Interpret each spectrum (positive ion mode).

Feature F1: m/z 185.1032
strong, >10% | 170.0794 [C6H10N4O2+•]
weak, <10% | 169.0719 [C6H9N4O2+]
ID: The ion is C7H13N4O2+. Confidence 0.96. Retention 2.9 min.

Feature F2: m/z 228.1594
strong, >10% | 192.1379 [C12H18NO+] / 210.1483 [C12H20NO2+]
ID: The ion is C12H22NO3+. Confidence 0.98. Retention 4.8 min.

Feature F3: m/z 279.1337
strong, >10% | 175.1225 [C11H15N2+] / 191.1173 [C11H15N2O+] / 192.1015 [C11H14NO2+] / 219.1123 [C12H15N2O2+] / 233.1281 [C13H17N2O2+] / 237.1228 [C12H17N2O3+] / 251.1385 [C13H19N2O3+] / 261.1228 [C14H17N2O3+]
weak, <10% | 134.0960 [C9H12N+] / 161.1068 [C10H13N2+] / 220.0965 [C12H14NO3+]
ID: Likely formula C14H18N2O4 ([M+H]+, ion C14H19N2O4+). Confidence 0.95. Retention 5.2 min.

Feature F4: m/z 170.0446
strong, >10% | 68.0491 [C4H6N+] / 84.0440 [C4H6NO+] / 114.0545 [C5H8NO2+] / 124.0389 [C6H6NO2+]
weak, <10% | 96.0442 [C5H6NO+]
ID: The ion is C7H8NO4+. Confidence 0.98. Retention 5.4 min.

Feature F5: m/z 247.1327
strong, >10% | 70.9209 / 187.1114 [C13H15O+] / 191.0684 / 193.1665 / 193.2479 / 201.1266 [C14H17O+] / 211.1099 / 229.1219 [C15H17O2+]
weak, <10% | 70.9918 / 94.0273 / 94.9158 / 120.1279 / 156.9008 / 161.8017 / 170.9707 / 172.9818 / 193.1454 / 193.1881 / 193.2086
ID: The ion is C15H19O3+. Confidence 1.00. Retention 6.1 min.

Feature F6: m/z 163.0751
strong, >10% | 107.0487 [C7H7O+] / 107.0852 [C8H11+] / 117.0694 [C9H9+] / 119.0853 [C9H11+] / 135.0800 [C9H11O+] / 143.0372 / 145.0642 [C10H9O+] / 145.0994
weak, <10% | 70.9215 / 119.0500 / 138.9498
ID: The ion is C10H11O2+. Confidence 1.00. Retention 6.2 min.

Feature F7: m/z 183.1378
strong, >10% | 123.1164 [C9H15+] / 141.9585 / 143.0372 / 147.1168 [C11H15+] / 155.0459 / 165.1269 [C11H17O+]
weak, <10% | 70.9206 / 100.9585 / 121.0998 / 130.8671 / 139.1106 [C9H15O+] / 143.0257 / 165.0901
ID: Likely formula C11H18O2 ([M+H]+, ion C11H19O2+). Confidence 0.98. Retention 6.4 min.
Chance of each structure for C11H18O2 [M+H]+: CC1(C)CCCC2(C)OC(=O)CC12: 36%; 2-(2,6,6-trimethylcyclohex-2-en-1-yl)acetic acid, CC1=CCCC(C)(C)C1CC(=O)O: 13%; 6-acetyl-2,2,5-trimethylcyclohexan-1-one, CC(=O)C1C(=O)C(C)(C)CCC1C: 4%; none of these: 47%

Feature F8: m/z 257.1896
strong, >10% | 159.1165 [C12H15+] / 197.1319 [C15H17+] / 199.1476 [C15H19+] / 239.1788 [C18H23+]
weak, <10% | 161.1318 [C12H17+] / 183.1160 [C14H15+] / 185.1320 [C14H17+] / 193.2182
ID: The ion is C18H25O+. Confidence 1.00. Retention 6.9 min.

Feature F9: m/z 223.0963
strong, >10% | 143.0386 / 149.0221 [C8H5O3+] / 163.0747 [C10H11O2+] / 177.0907 [C11H13O2+] / 181.0854 [C10H13O3+] / 205.0851 [C12H13O3+]
weak, <10% | 51.8951 / 70.9209 / 168.1260 / 191.7804 / 193.2151 / 193.2413 / 205.1589
ID: Likely formula C12H14O4 ([M+H]+, ion C12H15O4+). Confidence 0.92. Retention 7.4 min.

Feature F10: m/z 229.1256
strong, >10% | 127.0204 [C6H7OS+] / 143.0371 / 145.0312 [C6H9O2S+] / 169.1040 [C10H17S+] / 183.1198 [C11H19S+] / 191.7739 / 211.1146 [C12H19OS+]
weak, <10% | 70.9211 / 85.0104 [C4H5S+] / 94.9648 / 100.8767 / 107.0982 / 193.1205
ID: The ion is C12H21O2S+. Confidence 1.00. Retention 8.3 min.

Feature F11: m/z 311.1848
strong, >10% | 237.1116 [C13H17O4+] / 255.1222 [C13H19O5+] / 293.1740 [C17H25O4+]
ID: Likely formula C17H26O5 ([M+H]+, ion C17H27O5+). Confidence 0.98. Retention 9.7 min.

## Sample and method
Source: Homo sapiens
Mass spectrometer: LTQ Orbitrap
Treatment: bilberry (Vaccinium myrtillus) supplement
Time: 360 min
Material: urine
Method: positive ionization, DDA, LTQ Orbitrap
Data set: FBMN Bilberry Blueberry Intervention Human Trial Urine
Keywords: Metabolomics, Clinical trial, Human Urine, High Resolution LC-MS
